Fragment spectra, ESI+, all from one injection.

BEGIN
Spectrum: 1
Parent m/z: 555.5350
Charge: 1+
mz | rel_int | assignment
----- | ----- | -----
57.0338 | 10 | C3H5O+
57.0702 | 18 | C4H9+
71.0857 | 21 | C5H11+
75.0443 | 5 | C3H7O2+
85.1012 | 19 | C6H13+
98.0646 | 4 | 
102.9131 | 5 | 
160.9868 | 5 | 
313.2726 | 100 | C19H37O3+
537.5258 | 27 | 
END
The ion is C35H71O4+. Class: Glycerolipids. Confidence 1.00.

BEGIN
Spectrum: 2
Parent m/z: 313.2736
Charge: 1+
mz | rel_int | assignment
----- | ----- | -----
57.0699 | 7 | C4H9+
83.0853 | 6 | C6H11+
97.8944 | 4 | 
313.2723 | 100 | C19H37O3+ precursor
END
The ion is C19H37O3+. May be an in-source fragment. Confidence 0.97.

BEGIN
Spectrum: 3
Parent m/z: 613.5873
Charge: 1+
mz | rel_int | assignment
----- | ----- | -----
56.0647 | 4 | 
58.8974 | 3 | 
59.0605 | 100 | C2H7N2+
125.8333 | 4 | 
228.0904 | 4 | 
483.0376 | 5 | 
END
The ion is C37H77N2O4+. Another ion of the same compound would help confirm this. Confidence 0.97.

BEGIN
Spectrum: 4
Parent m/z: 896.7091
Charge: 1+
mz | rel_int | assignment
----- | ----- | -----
184.0728 | 100 | C5H15NO4P+
244.8622 | 5 | 
365.0561 | 5 | 
577.6891 | 5 | 
754.8511 | 5 | 
END
phosphatidylcholine; PC 44:3; C52H98NO8P; [M+H]+.

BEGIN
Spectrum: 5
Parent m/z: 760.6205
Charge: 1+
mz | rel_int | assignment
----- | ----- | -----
57.0336 | 8 | C3H5O+
57.0700 | 12 | C4H9+
71.0854 | 25 | C5H11+
85.1008 | 22 | C6H13+
184.0727 | 100 | C5H15NO4P+
424.4634 | 10 | 
619.6018 | 86 | C41H79O3+
END
The ion is C43H87NO7P+. Class: Glycerophospholipids. Confidence 0.98.

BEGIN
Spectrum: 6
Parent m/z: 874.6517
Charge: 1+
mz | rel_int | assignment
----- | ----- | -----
71.0854 | 3 | 
81.0698 | 3 | 
83.0852 | 3 | 
95.0855 | 4 | C7H11+
97.1008 | 4 | 
109.1012 | 3 | 
126.0332 | 2 | 
184.0736 | 8 | 
403.0865 | 3 | 
425.3939 | 4 | 
689.6420 | 100 | C45H85O4+
760.7356 | 3 | 
END
Level 3: PS 42:1 | C48H92NO10P | [M+H]+. Only the total of carbons and double bonds is known.

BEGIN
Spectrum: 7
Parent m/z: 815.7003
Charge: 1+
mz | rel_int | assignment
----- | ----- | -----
184.0728 | 100 | C5H15NO4P+
END
Likely formula C47H95N2O6P ([M+H]+, ion C47H96N2O6P+). Class: Sphingolipids. Confidence 0.94.

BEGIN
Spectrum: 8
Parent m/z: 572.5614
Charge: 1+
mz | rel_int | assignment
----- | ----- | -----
57.0336 | 9 | C3H5O+
57.0700 | 11 | C4H9+
71.0854 | 15 | C5H11+
75.0439 | 5 | C3H7O2+
85.1009 | 10 | C6H13+
95.0853 | 2 | 
99.1166 | 2 | 
239.2365 | 3 | 
285.2413 | 5 | C17H33O3+
313.2726 | 100 | C19H37O3+
537.5225 | 44 | C35H69O3+ (loss of H2O + NH3)
END
Ion formula probably C35H74NO4+.

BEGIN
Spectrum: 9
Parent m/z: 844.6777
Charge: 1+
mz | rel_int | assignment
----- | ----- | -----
86.0963 | 2 | 
184.0727 | 100 | C5H15NO4P+
844.6776 | 8 | C48H95NO8P+ precursor
END
Likely formula C48H94NO8P ([M+H]+, ion C48H95NO8P+). Class: Glycerophospholipids. Confidence 1.00.

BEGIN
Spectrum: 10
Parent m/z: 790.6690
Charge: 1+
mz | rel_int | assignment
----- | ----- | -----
75.9556 | 2 | 
76.9835 | 2 | 
184.0728 | 100 | C5H15NO4P+
216.8114 | 3 | 
477.9089 | 3 | 
518.0240 | 2 | 
536.8853 | 3 | 
644.1887 | 3 | 
790.6585 | 6 | C45H93NO7P+ precursor
END
Level 3: PC O-37:0 | C45H92NO7P | [M+H]+.

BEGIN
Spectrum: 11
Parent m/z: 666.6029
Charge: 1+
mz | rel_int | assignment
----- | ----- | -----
51.9403 | 6 | 
109.1010 | 11 | C8H13+
190.9968 | 8 | 
271.7263 | 8 | 
293.7355 | 8 | 
300.3536 | 7 | 
339.2888 | 80 | C21H39O3+
367.3210 | 82 | C23H43O3+
413.3647 | 7 | 
631.5631 | 100 | C41H75O4+ (loss of H2O + NH3)
664.3801 | 9 | 
END
DG 18:1_20:1, C41H76O5, [M+NH4]+; diacylglycerol by its class-specific fragments. Chain lengths come from the fragments; sn-positions and double-bond positions are open.

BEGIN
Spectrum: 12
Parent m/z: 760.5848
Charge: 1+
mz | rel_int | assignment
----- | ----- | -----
55.9264 | 12 | 
83.0980 | 13 | 
83.9145 | 11 | 
168.0318 | 14 | 
172.1119 | 13 | C12H14N+
172.9012 | 16 | 
184.0725 | 100 | C5H15NO4P+
221.8990 | 15 | 
223.7819 | 12 | 
227.2080 | 12 | 
289.2039 | 15 | C18H27NO2+•
333.0824 | 15 | 
574.1402 | 13 | 
619.5985 | 19 | C41H79O3+
END
Fragments are those of a phosphatidylcholine. Mass fits PC 34:1, C42H82NO8P, as [M+H]+.

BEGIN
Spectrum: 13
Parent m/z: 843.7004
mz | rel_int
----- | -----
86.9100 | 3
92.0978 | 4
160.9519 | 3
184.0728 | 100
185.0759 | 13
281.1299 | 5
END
Unknown.

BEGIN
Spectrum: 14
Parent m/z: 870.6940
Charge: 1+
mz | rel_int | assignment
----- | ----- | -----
152.1091 | 2 | 
184.0728 | 100 | C5H15NO4P+
367.9685 | 2 | 
580.1436 | 2 | 
870.7066 | 9 | 
END
Level 3: PC 42:2 | C50H96NO8P | [M+H]+.

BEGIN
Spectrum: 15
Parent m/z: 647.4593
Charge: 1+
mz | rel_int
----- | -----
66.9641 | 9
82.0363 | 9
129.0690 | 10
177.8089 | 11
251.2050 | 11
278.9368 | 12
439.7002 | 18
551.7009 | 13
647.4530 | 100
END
Not annotated.

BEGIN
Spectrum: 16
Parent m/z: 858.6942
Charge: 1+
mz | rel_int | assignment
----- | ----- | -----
75.0921 | 7 | 
78.9070 | 7 | 
84.0105 | 7 | 
107.0291 | 7 | 
157.9599 | 8 | 
184.0728 | 100 | C5H15NO4P+
351.6917 | 8 | 
713.2379 | 9 | 
END
Level 3: PC 41:1 | C49H96NO8P | [M+H]+.

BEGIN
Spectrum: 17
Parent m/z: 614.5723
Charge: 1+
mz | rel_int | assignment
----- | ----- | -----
56.0616 | 12 | 
85.1186 | 12 | 
90.9286 | 14 | 
221.9474 | 17 | 
313.2723 | 100 | C19H37O3+
341.3026 | 81 | C21H41O3+
434.2471 | 20 | 
468.6616 | 16 | 
567.7740 | 17 | 
579.5320 | 70 | C37H71O4+ (loss of H2O + NH3)
END
[M+NH4]+ of DG 16:0_18:0, C37H72O5 (rule-based lipid annotation).

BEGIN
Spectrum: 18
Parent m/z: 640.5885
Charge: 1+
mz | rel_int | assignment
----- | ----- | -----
96.0271 | 8 | 
109.1008 | 11 | C8H13+
129.1483 | 8 | 
269.3377 | 8 | 
313.2733 | 22 | C19H37O3+
334.2409 | 8 | 
339.2876 | 97 | C21H39O3+
341.3035 | 99 | C21H41O3+
367.3198 | 24 | C23H43O3+
535.8741 | 10 | 
558.5826 | 9 | 
605.5486 | 100 | C39H73O4+ (loss of H2O + NH3)
END
Fragments are those of a diacylglycerol. Mass fits DG 18:0_18:1, C39H74O5, as [M+NH4]+.

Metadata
Species: Homo sapiens
Instrument: Thermo Q Exactive Orbitrap
Preparation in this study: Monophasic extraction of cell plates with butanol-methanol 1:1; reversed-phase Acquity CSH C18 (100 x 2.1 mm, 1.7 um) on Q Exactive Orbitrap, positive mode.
Strain: CWR22res
Genotype: THEM6 overexpression
Material: prostate cancer cells
Extract: butanol-methanol 1:1
Run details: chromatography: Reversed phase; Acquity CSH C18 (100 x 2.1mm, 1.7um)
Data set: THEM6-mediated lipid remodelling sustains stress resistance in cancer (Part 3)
